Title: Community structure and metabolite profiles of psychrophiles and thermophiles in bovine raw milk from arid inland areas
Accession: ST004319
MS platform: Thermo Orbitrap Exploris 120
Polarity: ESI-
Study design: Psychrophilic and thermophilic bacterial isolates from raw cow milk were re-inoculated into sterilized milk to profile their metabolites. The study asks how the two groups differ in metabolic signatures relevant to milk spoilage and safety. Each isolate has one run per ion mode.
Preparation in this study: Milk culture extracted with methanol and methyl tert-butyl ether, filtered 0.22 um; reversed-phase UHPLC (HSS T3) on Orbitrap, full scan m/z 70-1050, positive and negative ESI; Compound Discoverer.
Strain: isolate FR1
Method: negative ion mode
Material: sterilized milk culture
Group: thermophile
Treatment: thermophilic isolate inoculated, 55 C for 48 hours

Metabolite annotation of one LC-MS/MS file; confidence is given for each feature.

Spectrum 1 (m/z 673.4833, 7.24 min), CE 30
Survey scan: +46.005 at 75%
- 594.547 8
- 410.244 3
- 392.234 4
- 391.229 6 <C19H36O6P->
- 283.265 42 <C18H35O2->
- 282.253 41
- 281.250 77 <C18H33O2->
- 269.249 6 <C17H33O2->
- 257.241 4
- 256.237 51
- 255.234 100 <C16H31O2->
- 253.217 4 <C16H29O2->
- 241.218 18 <C15H29O2->
- 227.202 9 <C14H27O2->
- 154.000 8
- 152.996 90 <C3H6O5P->
- 116.929 6
- 110.985 21 <CH4O4P->
- 96.969 7 <H2O4P->
- 96.961 43
- 78.959 47 <O3P->
- 75.058 11
- 74.947 65
Which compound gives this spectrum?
[M-H]- of PA 16:0_18:1, C37H71O8P (rule-based lipid annotation).

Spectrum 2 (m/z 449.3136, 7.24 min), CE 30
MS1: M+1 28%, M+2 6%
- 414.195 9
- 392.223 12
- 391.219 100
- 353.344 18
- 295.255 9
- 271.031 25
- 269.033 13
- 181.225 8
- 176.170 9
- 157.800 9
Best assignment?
Unassigned.

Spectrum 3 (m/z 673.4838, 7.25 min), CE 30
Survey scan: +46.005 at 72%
- 635.397 3
- 608.355 3
- 595.549 4
- 594.549 5
- 437.272 7
- 419.257 8 <C21H40O6P->
- 391.228 4
- 284.270 5
- 283.265 100 <C18H35O2->
- 283.225 4
- 282.254 15
- 281.250 12 <C18H33O2->
- 257.239 7
- 256.238 19
- 255.234 67 <C16H31O2->
- 253.219 4
- 241.218 12 <C15H29O2->
- 227.205 3
- 193.805 2
- 152.996 67 <C3H6O5P->
- 116.929 6
- 110.986 11 <CH4O4P->
- 96.960 43
- 78.959 27 <O3P->
- 75.058 35
- 74.947 14
What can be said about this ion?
Level 3: PA 16:0_18:1 | C37H71O8P | [M-H]-.

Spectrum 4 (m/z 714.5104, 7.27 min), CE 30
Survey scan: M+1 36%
- 696.119 1
- 669.623 1
- 668.622 8
- 601.042 1
- 600.043 3
- 583.211 1
- 452.280 2
- 424.381 2
- 412.380 1
- 395.391 1
- 381.376 4 <C25H49O2->
- 369.339 2
- 281.248 3
- 280.237 8
- 279.234 100 <C18H31O2->
- 267.234 2
- 256.237 3
- 255.234 35 <C16H31O2->
- 253.218 3
- 196.038 2
- 152.997 1
- 140.012 3
- 117.929 1
- 116.929 5
- 78.959 2
Identity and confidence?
Head-group and chain ions give phosphatidylethanolamine: PE 16:0_18:2, C39H74NO8P, [M-H]-.

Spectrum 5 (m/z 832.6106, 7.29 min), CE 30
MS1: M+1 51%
- 773.630 1
- 772.641 10
- 771.641 9
- 508.343 4
- 490.332 1
- 309.281 3
- 284.268 3
- 283.265 35 <C18H35O2->
- 282.253 9
- 281.250 100 <C18H33O2->
- 280.237 1
- 279.234 3
- 255.234 3
- 224.070 2
- 168.044 7 <C4H11NO4P->
- 117.929 1
- 116.929 23
- 114.935 1
Which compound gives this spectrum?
Lipid PC 36:1 (C44H86NO8P, [M+HCOO]-); chains and positions are not fixed. Confidence 0.97.

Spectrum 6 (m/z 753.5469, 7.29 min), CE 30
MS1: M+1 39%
- 707.503 3
- 706.504 2
- 699.385 3
- 697.386 2
- 586.299 2
- 585.300 16
- 584.302 8
- 583.300 24
- 493.331 6 <C25H50O7P->
- 475.321 7 <C25H48O6P->
- 413.209 1
- 393.234 3
- 392.238 5
- 391.235 5
- 340.331 9
- 339.328 100 <C22H43O2->
- 337.312 2
- 279.234 6 <C18H31O2->
- 278.221 2
- 277.218 31 <C18H29O2->
- 152.996 39 <C3H6O5P->
- 116.929 9
- 114.934 2
- 96.970 3
Which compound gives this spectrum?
phosphatidic acid; PA 18:3_22:0; C43H79O8P; [M-H]-.

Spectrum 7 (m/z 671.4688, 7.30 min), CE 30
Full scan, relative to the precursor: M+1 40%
- 599.036 1
- 435.256 1
- 415.227 1
- 409.239 7 <C19H38O7P->
- 391.227 7 <C19H36O6P->
- 374.293 4
- 353.344 2
- 339.330 1
- 281.250 2
- 280.238 3
- 279.234 40 <C18H31O2->
- 279.195 2
- 267.234 1
- 256.238 9
- 255.234 100 <C16H31O2->
- 255.206 1
- 253.219 3
- 154.000 1
- 152.996 50 <C3H6O5P->
- 130.052 2
- 118.051 3
- 116.929 4
- 96.970 3
- 78.959 17 <O3P->
- 75.009 1
What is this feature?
PA 16:0_18:2, C37H69O8P, [M-H]-; phosphatidic acid by its class-specific fragments.

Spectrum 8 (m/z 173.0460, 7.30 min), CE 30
- 173.046 100 <C7H9O5- precursor>
- 168.010 8
- 154.948 19
- 145.051 21 <C6H9O4- loss of CO>
- 129.056 73 <C6H9O3- loss of CO2>
- 129.020 46 <C5H5O4- loss of C2H4O>
- 111.046 81 <C6H7O2- loss of CH2O3>
- 101.025 22 <C4H5O3- loss of C3H4O2>
- 85.067 19 <C5H9O- loss of C2O4>
- 85.030 42 <C4H5O2- loss of C3H4O3>
- 85.025 8
- 59.014 12 <C2H3O2->
- 54.916 8
What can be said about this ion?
C7H9O5-; most likely C7H10O5 as [M-H]-. No structure assigned. Confidence 0.99.
Structure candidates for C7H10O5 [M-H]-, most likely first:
2-Oxoheptanedioic acid, O=C(O)CCCCC(=O)C(=O)O 0.30
C=C(C(=O)O)C(O)CCC(=O)O (in silico) 0.05
2-(2-oxoethyl)pentanedioic acid, O=CCC(CCC(=O)O)C(=O)O 0.04
O=C(O)CCC1OC(=O)CC1O (in silico) 0.03
not listed 0.58

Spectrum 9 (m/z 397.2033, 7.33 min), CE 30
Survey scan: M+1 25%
- 397.203 100 <C24H29O5- precursor>
- 377.184 2
- 351.365 2
- 329.134 3
- 328.132 17 <C19H20O5-•>
- 313.109 19 <C18H17O5- loss of C6H12>
- 292.805 2
- 261.077 7 <C14H13O5->
- 165.145 2
- 60.969 2
What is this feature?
C24H29O5-; most likely C24H30O5 as [M-H]-. No structure assigned. Confidence 0.93.

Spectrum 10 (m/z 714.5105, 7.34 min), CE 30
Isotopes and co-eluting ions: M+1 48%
- 668.622 10
- 601.041 2
- 600.045 3
- 583.201 1
- 452.280 3
- 424.381 1
- 412.381 2
- 382.379 2
- 381.375 4
- 369.339 2
- 297.279 1
- 281.250 3
- 280.237 9
- 279.234 100 <C18H31O2->
- 267.233 2
- 256.237 3
- 255.234 36 <C16H31O2->
- 253.217 1
- 196.039 2
- 152.996 1
- 140.013 3
- 117.929 2
- 116.929 6
- 78.960 2
Which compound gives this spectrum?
Fragments are those of a phosphatidylethanolamine. Mass fits PE 16:0_18:2, C39H74NO8P, as [M-H]-.

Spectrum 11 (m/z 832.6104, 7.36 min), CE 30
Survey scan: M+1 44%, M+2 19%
- 773.630 1
- 772.641 10
- 771.642 8
- 508.342 5 <C25H51NO7P->
- 490.331 1
- 309.281 3
- 284.268 3
- 283.265 34 <C18H35O2->
- 282.253 9
- 281.250 100 <C18H33O2->
- 280.237 1
- 279.234 2
- 255.234 3
- 241.013 2
- 224.070 2
- 168.044 7 <C4H11NO4P->
- 152.996 1
- 117.929 1
- 116.929 29
- 114.935 2
- 99.926 1
What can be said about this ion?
Lipid PC 36:1 (C44H86NO8P, [M+HCOO]-); chains and positions are not fixed. Confidence 0.96.

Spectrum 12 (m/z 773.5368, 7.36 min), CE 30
- 773.531 3 <C42H78O10P- precursor>
- 642.003 2
- 641.002 6
- 509.291 3
- 491.280 2
- 417.240 1
- 309.281 2
- 295.266 2
- 284.270 1
- 283.265 4 <C18H35O2->
- 282.252 9
- 281.250 100 <C18H33O2->
- 279.235 1
- 267.235 4
- 253.219 3
- 241.217 1
- 197.897 1
- 196.895 13
- 178.885 8
- 171.007 2
- 152.996 6 <C3H6O5P->
- 118.927 1
- 117.929 3
- 116.929 25
What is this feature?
The ion is C42H78O10P-. Confidence 0.93.

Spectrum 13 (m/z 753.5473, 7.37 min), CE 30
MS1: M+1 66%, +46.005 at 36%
- 707.504 4
- 706.669 1
- 706.505 1
- 699.387 3
- 698.389 1
- 697.390 3
- 677.762 1
- 586.305 3
- 585.299 18
- 584.299 10
- 583.300 27
- 493.333 4 <C25H50O7P->
- 476.325 1
- 475.319 6 <C25H48O6P->
- 413.208 1
- 392.239 1
- 391.233 1
- 383.424 1
- 340.331 10
- 339.328 100 <C22H43O2->
- 339.183 1
- 337.314 2
- 300.284 1
- 279.235 6 <C18H31O2->
- 278.222 2
- 277.218 28 <C18H29O2->
- 255.234 1
- 241.217 1
- 152.996 39 <C3H6O5P->
- 116.929 11
- 114.935 2
- 96.970 3
What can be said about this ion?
Head-group and chain ions give phosphatidic acid: PA 18:3_22:0, C43H79O8P, [M-H]-.

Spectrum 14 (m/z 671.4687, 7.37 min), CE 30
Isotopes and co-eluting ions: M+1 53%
- 599.043 1
- 556.995 1
- 435.253 2
- 433.238 1
- 415.227 2
- 409.237 7 <C19H38O7P->
- 391.226 9 <C19H36O6P->
- 375.294 1
- 374.292 4
- 339.334 1
- 281.250 2
- 280.237 3
- 279.234 42 <C18H31O2->
- 267.234 1
- 256.237 8
- 255.234 100 <C16H31O2->
- 253.217 2
- 171.007 1
- 152.996 51 <C3H6O5P->
- 130.051 3
- 118.052 2
- 116.929 5
- 96.970 4
- 78.959 18 <O3P->
- 75.009 2
Which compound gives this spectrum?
phosphatidic acid; PA 16:0_18:2; C37H69O8P; [M-H]-. Chain lengths come from the fragments; sn-positions and double-bond positions are open.

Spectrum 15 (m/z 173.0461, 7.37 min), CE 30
- 173.046 100 <C7H9O5- precursor>
- 155.194 10
- 154.949 17
- 145.052 15 <C6H9O4- loss of CO>
- 129.056 84 <C6H9O3- loss of CO2>
- 129.020 45 <C5H5O4- loss of C2H4O>
- 111.046 87 <C6H7O2- loss of CH2O3>
- 101.025 23 <C4H5O3- loss of C3H4O2>
- 85.066 20 <C5H9O- loss of C2O4>
- 85.030 48 <C4H5O2- loss of C3H4O3>
- 65.967 8
Identity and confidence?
C7H9O5-; most likely C7H10O5 as [M-H]-. No structure assigned. Confidence 0.98.
Structure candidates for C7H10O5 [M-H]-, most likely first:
2-Oxoheptanedioic acid, O=C(O)CCCCC(=O)C(=O)O 0.30
C=C(C(=O)O)C(O)CCC(=O)O (in silico) 0.05
2-(2-oxoethyl)pentanedioic acid, O=CCC(CCC(=O)O)C(=O)O 0.04
O=C(O)CCC1OC(=O)CC1O (in silico) 0.03
not listed 0.58

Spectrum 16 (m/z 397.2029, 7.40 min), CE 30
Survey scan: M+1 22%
- 397.203 100 <C24H29O5- precursor>
- 351.364 6
- 328.132 19 <C19H20O5-•>
- 313.109 7 <C18H17O5- loss of C6H12>
- 262.192 2
- 261.077 4 <C14H13O5->
- 93.876 2
- 83.050 2 <C5H7O->
- 73.896 2
Best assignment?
C24H29O5-; most likely C24H30O5 as [M-H]-. No structure assigned. Confidence 0.92.

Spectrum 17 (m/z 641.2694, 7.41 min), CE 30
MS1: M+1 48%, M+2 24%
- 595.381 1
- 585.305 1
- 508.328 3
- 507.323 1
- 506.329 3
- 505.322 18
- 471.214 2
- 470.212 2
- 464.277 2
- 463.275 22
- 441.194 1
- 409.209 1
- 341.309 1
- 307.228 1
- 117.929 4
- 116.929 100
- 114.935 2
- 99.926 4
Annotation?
No confident match or formula.

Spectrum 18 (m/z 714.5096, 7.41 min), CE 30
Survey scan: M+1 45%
- 696.123 2
- 668.623 12
- 625.258 2
- 601.045 1
- 600.047 3
- 583.208 3
- 452.277 2
- 424.382 1
- 412.381 2
- 382.379 1
- 381.376 4 <C25H49O2->
- 369.340 3
- 281.249 4
- 280.237 8
- 279.234 100 <C18H31O2->
- 267.233 2
- 256.237 2
- 255.234 38 <C16H31O2->
- 253.219 3
- 196.039 3
- 152.996 1
- 140.012 4
- 117.929 1
- 116.929 9
- 89.025 2
- 78.959 2
Identity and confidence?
Level 3: PE 16:0_18:2 | C39H74NO8P | [M-H]-. Chain lengths come from the fragments; sn-positions and double-bond positions are open.
